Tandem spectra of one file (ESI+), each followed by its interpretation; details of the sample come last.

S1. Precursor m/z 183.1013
[55.0544,3] (C4H7+)
[67.0542,3] (C5H7+)
[71.0490,1] (C4H7O+)
[72.0807,1]
[79.0541,1] (C6H7+)
[81.0334,1] (C5H5O+)
[81.0698,1] (C6H9+)
[83.0489,2] (C5H7O+)
[91.0539,1] (C7H7+)
[93.0333,1] (C6H5O+)
[93.0697,3] (C7H9+)
[95.0490,4] (C6H7O+)
[95.0853,3] (C7H11+)
[97.0646,2] (C6H9O+)
[105.0697,1] (C8H9+)
[109.1010,2] (C8H13+)
[111.0439,9] (C6H7O2+)
[113.9635,3]
[119.0853,3] (C9H11+)
[121.0647,1] (C8H9O+)
[123.0438,13] (C7H7O2+)
[123.0801,4] (C8H11O+)
[125.0595,5] (C7H9O2+)
[131.9740,1]
[137.0959,2] (C9H13O+)
[139.0751,6] (C8H11O2+)
[141.0540,1] (C7H9O3+)
[142.0496,1]
[142.0860,1]
[147.0801,2] (C10H11O+)
[157.0857,1] (C8H13O3+)
[159.9689,1]
[165.0906,9] (C10H13O2+)
[166.0838,1]
[167.0700,3] (C9H11O3+)
[183.1012,100] (C10H15O3+ (precursor))
Result: The ion is C10H15O3+. Confidence 1.00. tR 4.5 min.

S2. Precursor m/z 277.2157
[67.0543,22] (C5H7+)
[69.0698,9] (C5H9+)
[71.0855,7] (C5H11+)
[79.0541,15] (C6H7+)
[81.0698,24] (C6H9+)
[83.0853,6] (C6H11+)
[91.0540,7] (C7H7+)
[93.0697,27] (C7H9+)
[95.0854,38] (C7H11+)
[99.0803,8] (C6H11O+)
[105.0697,12] (C8H9+)
[107.0854,26] (C8H11+)
[109.1010,31] (C8H13+)
[119.0854,11] (C9H11+)
[121.1010,25] (C9H13+)
[123.1166,6] (C9H15+)
[131.0854,7] (C10H11+)
[133.1010,12] (C10H13+)
[135.1166,23] (C10H15+)
[145.1009,7] (C11H13+)
[147.1165,10] (C11H15+)
[149.0958,11] (C10H13O+)
[149.1322,16] (C11H17+)
[151.1115,7] (C10H15O+)
[161.1322,8] (C12H17+)
[163.1114,11] (C11H15O+)
[163.1478,9] (C12H19+)
[167.1063,8] (C10H15O2+)
[181.1220,6] (C11H17O2+)
[203.0700,7]
[219.0946,19]
[231.0648,16]
[241.1949,9] (C18H25+)
[259.0598,18]
[259.2051,14] (C18H27O+)
[277.2157,100] (C18H29O2+ (precursor))
Result: The ion is C18H29O2+. Likely class: Fatty Acyls. Confidence 1.00. tR 4.7 min.

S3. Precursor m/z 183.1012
[55.0544,3] (C4H7+)
[67.0542,3] (C5H7+)
[71.0490,1] (C4H7O+)
[79.0541,1] (C6H7+)
[81.0335,1] (C5H5O+)
[81.0697,1] (C6H9+)
[83.0490,2] (C5H7O+)
[91.0540,1] (C7H7+)
[93.0333,1] (C6H5O+)
[93.0697,3] (C7H9+)
[95.0489,4] (C6H7O+)
[95.0853,3] (C7H11+)
[97.0646,2] (C6H9O+)
[105.0695,1] (C8H9+)
[109.1010,2] (C8H13+)
[111.0438,9] (C6H7O2+)
[113.9635,3]
[119.0853,3] (C9H11+)
[121.0645,1] (C8H9O+)
[123.0438,13] (C7H7O2+)
[123.0801,4] (C8H11O+)
[125.0595,6] (C7H9O2+)
[131.0488,1] (C9H7O+)
[131.9741,1]
[137.0958,3] (C9H13O+)
[139.0751,6] (C8H11O2+)
[141.0543,6] (C7H9O3+)
[141.9584,1]
[142.0490,1]
[142.0860,1]
[147.0802,2] (C10H11O+)
[159.9690,1]
[165.0907,10] (C10H13O2+)
[166.0840,1]
[167.0699,4] (C9H11O3+)
[183.1012,100] (C10H15O3+ (precursor))
Result: The ion is C10H15O3+. Confidence 1.00. tR 4.9 min.

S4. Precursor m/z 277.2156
[55.0544,5] (C4H7+)
[67.0542,15] (C5H7+)
[69.0698,8] (C5H9+)
[79.0540,11] (C6H7+)
[81.0697,20] (C6H9+)
[83.0853,5] (C6H11+)
[91.0538,5] (C7H7+)
[93.0696,25] (C7H9+)
[95.0853,29] (C7H11+)
[105.0697,9] (C8H9+)
[107.0853,24] (C8H11+)
[109.1009,22] (C8H13+)
[119.0853,10] (C9H11+)
[121.1009,29] (C9H13+)
[123.1165,6] (C9H15+)
[131.0851,6] (C10H11+)
[133.1008,10] (C10H13+)
[135.1165,31] (C10H15+)
[145.1008,6] (C11H13+)
[147.1164,10] (C11H15+)
[149.0958,8] (C10H13O+)
[149.1321,19] (C11H17+)
[161.1322,6] (C12H17+)
[163.1112,5] (C11H15O+)
[163.1477,9] (C12H19+)
[167.1062,6] (C10H15O2+)
[175.1476,5] (C13H19+)
[203.0697,6]
[207.1368,6] (C13H19O2+)
[217.1942,5] (C16H25+)
[221.1529,6] (C14H21O2+)
[231.0647,13]
[241.1943,6] (C18H25+)
[259.0594,15]
[259.2052,10] (C18H27O+)
[277.2154,100] (C18H29O2+ (precursor))
Result: The ion is C18H29O2+. Likely class: Fatty Acyls. Confidence 1.00. tR 4.8 min.

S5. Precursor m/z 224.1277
[67.0542,6] (C5H7+)
[81.0697,12] (C6H9+)
[93.0697,8] (C7H9+)
[95.0489,9] (C6H7O+)
[95.0853,16] (C7H11+)
[107.0853,7] (C8H11+)
[109.1010,8] (C8H13+)
[110.0598,28] (C6H8NO+)
[111.0679,11]
[112.0755,100] (C6H10NO+)
[113.0594,31] (C6H9O2+)
[113.9634,9]
[123.0438,21] (C7H7O2+)
[125.0706,12]
[136.1118,7] (C9H14N+)
[137.0959,14] (C9H13O+)
[141.9583,8]
[145.0281,9]
[159.9688,11]
[163.1230,10]
[163.1475,5]
[164.1064,6] (C10H14NO+)
[165.0903,9] (C10H13O2+)
[177.0542,30]
[178.0576,11]
[178.1222,10] (C11H16NO+)
[180.1253,29]
[182.1165,18] (C10H16NO2+)
[183.1012,60] (C10H15O3+)
[184.0954,16]
[195.1488,7]
[196.1331,13] (C11H18NO2+)
[205.1333,11]
[206.1173,11] (C12H16NO2+)
[207.1499,7]
[224.1276,85] (C12H18NO3+ (precursor))
Result: The ion is C12H18NO3+. Confidence 0.97. tR 4.7 min.

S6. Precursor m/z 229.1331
[105.0697,73] (C8H9+)
[109.1011,5] (C8H13+)
[125.0707,100] (C6H9N2O+)
[170.0960,12] (C12H12N+)
[210.1486,7]
[229.1333,76] (C14H17N2O+ (precursor))
Result: C14H17N2O+; most likely C14H16N2O as [M+H]+. No structure assigned. Confidence 0.85. tR 4.7 min.

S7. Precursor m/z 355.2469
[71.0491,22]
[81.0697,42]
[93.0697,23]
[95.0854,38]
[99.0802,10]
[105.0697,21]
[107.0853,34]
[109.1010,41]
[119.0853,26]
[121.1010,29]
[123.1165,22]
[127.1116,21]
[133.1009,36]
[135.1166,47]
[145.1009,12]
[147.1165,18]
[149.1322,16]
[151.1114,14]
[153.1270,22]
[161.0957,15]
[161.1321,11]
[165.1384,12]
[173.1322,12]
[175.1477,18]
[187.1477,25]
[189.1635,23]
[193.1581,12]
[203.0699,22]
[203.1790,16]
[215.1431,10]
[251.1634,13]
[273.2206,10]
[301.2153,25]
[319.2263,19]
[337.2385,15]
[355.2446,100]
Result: No annotation. tR 4.6 min.

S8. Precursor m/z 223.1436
[81.0697,4] (C6H9+)
[93.0697,5] (C7H9+)
[95.0853,6] (C7H11+)
[107.0853,5] (C8H11+)
[109.1010,3] (C8H13+)
[110.0598,6] (C6H8NO+)
[111.0677,2]
[112.0754,22] (C6H10NO+)
[113.0594,6] (C6H9O2+)
[113.9634,2]
[121.1009,3] (C9H13+)
[122.0598,3] (C7H8NO+)
[125.0706,8] (C6H9N2O+)
[135.0802,3] (C9H11O+)
[137.0959,3] (C9H13O+)
[145.0280,3]
[149.0595,3] (C9H9O2+)
[151.0861,8] (C8H11N2O+)
[159.9687,3]
[163.1227,4] (C10H15N2+)
[163.1475,5]
[177.0543,11]
[178.1223,8] (C11H16NO+)
[180.1253,54] (C10H16N2O+•)
[181.0856,5]
[181.1201,10]
[182.1177,4] (C10H16NO2+)
[183.1012,12]
[187.1480,2]
[195.1488,16] (C11H19N2O+)
[196.1328,3] (C11H18NO2+)
[205.0854,5]
[205.1331,11] (C12H17N2O+)
[205.1581,2]
[206.1172,3] (C12H16NO2+)
[223.1438,100] (C12H19N2O2+ (precursor))
Result: Tentative composition C12H19N2O2+. Confidence 0.90. tR 4.7 min.

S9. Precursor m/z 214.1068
[57.0701,10] (C4H9+)
[67.0542,5] (C5H7+)
[69.0698,5] (C5H9+)
[81.0697,10] (C6H9+)
[85.0646,9] (C5H9O+)
[86.0962,7] (C5H12N+)
[91.0540,4] (C7H7+)
[95.0854,13] (C7H11+)
[105.0697,22] (C8H9+)
[130.0649,6] (C9H8N+)
[155.0700,7] (C8H11O3+)
[156.0804,22]
[161.1322,7]
[172.0965,100] (C8H14NO3+)
[173.1082,11]
[196.0969,5] (C10H14NO3+)
[199.0988,10]
[214.1060,14] (C10H16NO4+ (precursor))
Result: C10H16NO4+; most likely C10H15NO4 as [M+H]+. No structure assigned. Confidence 0.93. tR 4.6 min.

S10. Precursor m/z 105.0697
[53.0388,2] (C4H5+)
[79.0541,17] (C6H7+)
[95.0489,5]
[103.0540,13]
[105.0696,100] (C8H9+ (precursor))
Result: The ion is C8H9+. Confidence 1.00. tR 4.8 min.

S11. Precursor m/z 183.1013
[55.0179,1] (C3H3O+)
[55.0544,3] (C4H7+)
[67.0542,3] (C5H7+)
[72.0807,1]
[81.0333,1] (C5H5O+)
[81.0697,1] (C6H9+)
[83.0489,2] (C5H7O+)
[91.0541,1] (C7H7+)
[93.0333,1] (C6H5O+)
[93.0697,3] (C7H9+)
[95.0490,4] (C6H7O+)
[95.0853,3] (C7H11+)
[97.0646,2] (C6H9O+)
[105.0696,1] (C8H9+)
[109.1010,2] (C8H13+)
[111.0438,8] (C6H7O2+)
[113.9635,4]
[119.0854,3] (C9H11+)
[121.0646,1] (C8H9O+)
[123.0438,13] (C7H7O2+)
[123.0801,3] (C8H11O+)
[125.0594,6] (C7H9O2+)
[131.0490,2] (C9H7O+)
[131.9740,2]
[137.0958,2] (C9H13O+)
[139.0751,6] (C8H11O2+)
[141.0543,20] (C7H9O3+)
[141.9584,1]
[147.0800,2] (C10H11O+)
[157.0859,1] (C8H13O3+)
[159.9688,1]
[165.0907,10] (C10H13O2+)
[166.0860,1]
[167.0699,3] (C9H11O3+)
[183.1012,100] (C10H15O3+ (precursor))
Result: The ion is C10H15O3+. Confidence 1.00. tR 4.7 min.

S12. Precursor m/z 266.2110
[67.0543,19] (C5H7+)
[69.0699,10] (C5H9+)
[71.0491,8] (C4H7O+)
[81.0698,62] (C6H9+)
[85.0647,4] (C5H9O+)
[95.0854,62] (C7H11+)
[105.0697,7] (C8H9+)
[109.1011,9] (C8H13+)
[110.0599,10] (C6H8NO+)
[112.0755,100] (C6H10NO+)
[124.0755,6] (C7H10NO+)
[137.1322,15] (C10H17+)
[139.0387,5]
[163.1227,4]
[189.1387,5]
[207.1492,14]
[248.2022,4]
[266.2116,46] (C16H28NO2+ (precursor))
Result: The ion is C16H28NO2+. Confidence 0.98. tR 4.5 min.

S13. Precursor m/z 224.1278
[67.0542,5] (C5H7+)
[81.0698,6] (C6H9+)
[93.0698,7] (C7H9+)
[95.0490,8] (C6H7O+)
[95.0854,8] (C7H11+)
[107.0854,6] (C8H11+)
[109.1010,5] (C8H13+)
[110.0599,25] (C6H8NO+)
[111.0679,12]
[112.0755,100] (C6H10NO+)
[113.0595,28] (C6H9O2+)
[113.9635,8]
[121.1010,6] (C9H13+)
[123.0438,14] (C7H7O2+)
[125.0707,12]
[130.0649,9] (C9H8N+)
[136.1118,6] (C9H14N+)
[137.0960,17] (C9H13O+)
[138.0909,4] (C8H12NO+)
[141.9584,6]
[150.0910,13] (C9H12NO+)
[159.9688,9]
[163.0725,17]
[163.1227,19]
[163.1473,6]
[164.1067,12] (C10H14NO+)
[165.0906,10] (C10H13O2+)
[178.1222,6] (C11H16NO+)
[182.1173,15] (C10H16NO2+)
[183.1013,48] (C10H15O3+)
[184.0954,12]
[196.1333,5] (C11H18NO2+)
[205.1337,12]
[206.1178,12] (C12H16NO2+)
[207.1501,7]
[224.1280,89] (C12H18NO3+ (precursor))
Result: The ion is C12H18NO3+. Confidence 0.97. tR 4.4 min.

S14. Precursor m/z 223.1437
[67.0542,3] (C5H7+)
[69.0698,3] (C5H9+)
[81.0697,8] (C6H9+)
[83.0853,3] (C6H11+)
[85.0646,2] (C5H9O+)
[93.0697,3] (C7H9+)
[95.0853,11] (C7H11+)
[99.0802,3] (C6H11O+)
[107.0853,4] (C8H11+)
[109.1010,8] (C8H13+)
[110.0598,5] (C6H8NO+)
[111.0677,2]
[112.0754,20] (C6H10NO+)
[113.0594,6] (C6H9O2+)
[121.1009,4] (C9H13+)
[123.1165,4] (C9H15+)
[125.0706,8] (C6H9N2O+)
[135.1165,3] (C10H15+)
[137.0959,3] (C9H13O+)
[137.1322,6] (C10H17+)
[149.0594,3] (C9H9O2+)
[149.1323,3] (C11H17+)
[159.9687,2]
[163.1226,33] (C10H15N2+)
[163.1455,4]
[180.1252,11] (C10H16N2O+•)
[181.0853,4]
[181.1331,13] (C10H17N2O+)
[182.1173,3] (C10H16NO2+)
[183.1011,11]
[187.1478,3]
[205.0854,5]
[205.1332,7] (C12H17N2O+)
[205.1582,3]
[206.1173,2] (C12H16NO2+)
[223.1437,100] (C12H19N2O2+ (precursor))
Result: Tentative composition C12H19N2O2+. Confidence 0.86. tR 4.5 min.

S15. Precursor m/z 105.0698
[53.0389,2] (C4H5+)
[79.0541,17] (C6H7+)
[95.0490,5]
[103.0541,14]
[105.0697,100] (C8H9+ (precursor))
Result: The ion is C8H9+. Confidence 1.00. tR 4.4 min.

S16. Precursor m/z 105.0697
[53.0388,2] (C4H5+)
[79.0541,17] (C6H7+)
[95.0490,5]
[103.0540,13]
[105.0697,100] (C8H9+ (precursor))
Result: The ion is C8H9+. Confidence 1.00. tR 4.6 min.

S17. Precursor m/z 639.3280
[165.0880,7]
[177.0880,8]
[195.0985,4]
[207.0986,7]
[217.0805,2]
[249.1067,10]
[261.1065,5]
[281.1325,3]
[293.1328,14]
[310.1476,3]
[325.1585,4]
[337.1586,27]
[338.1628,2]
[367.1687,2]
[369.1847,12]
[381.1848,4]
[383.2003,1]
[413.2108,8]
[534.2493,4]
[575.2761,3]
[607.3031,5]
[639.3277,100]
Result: No annotation. tR 4.7 min.

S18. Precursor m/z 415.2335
[58.0653,100] (C3H8N+)
[86.0962,8] (C5H12N+)
[115.0863,5] (C5H11N2O+)
[132.0805,11] (C9H10N+)
[171.1487,26] (C9H19N2O+)
[188.0701,4] (C11H10NO2+)
[189.1018,15] (C11H13N2O+)
[199.1436,17] (C10H19N2O2+)
[210.1599,4] (C11H20N3O+)
[217.0966,16] (C12H13N2O2+)
[238.1544,13] (C12H20N3O2+)
[256.1802,25] (C16H22N3+)
[284.1750,4] (C17H22N3O+)
[302.1493,15] (C16H20N3O3+)
[312.1698,61] (C18H22N3O2+)
[313.1732,7]
[330.1801,15] (C18H24N3O3+)
[358.2115,10] (C20H28N3O3+)
[415.2329,25] (C22H31N4O4+ (precursor))
Result: Putatively Tentoxin (C22H30N4O4, [M+H]+): CC(C)CC1NC(=O)C(C)N(C)C(=O)CNC(=O)C(=Cc2ccccc2)N(C)C1=O No standard was run, so an isomer is possible. tR 4.6 min.

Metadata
Organism or sample type: Alternaria
MS platform: Q Exactive
Time: 3 weeks
Extract: ethyl acetate
Material: fungal culture extract
Method: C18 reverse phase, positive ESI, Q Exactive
Title: Chemical and Genetic Fungal Diversity
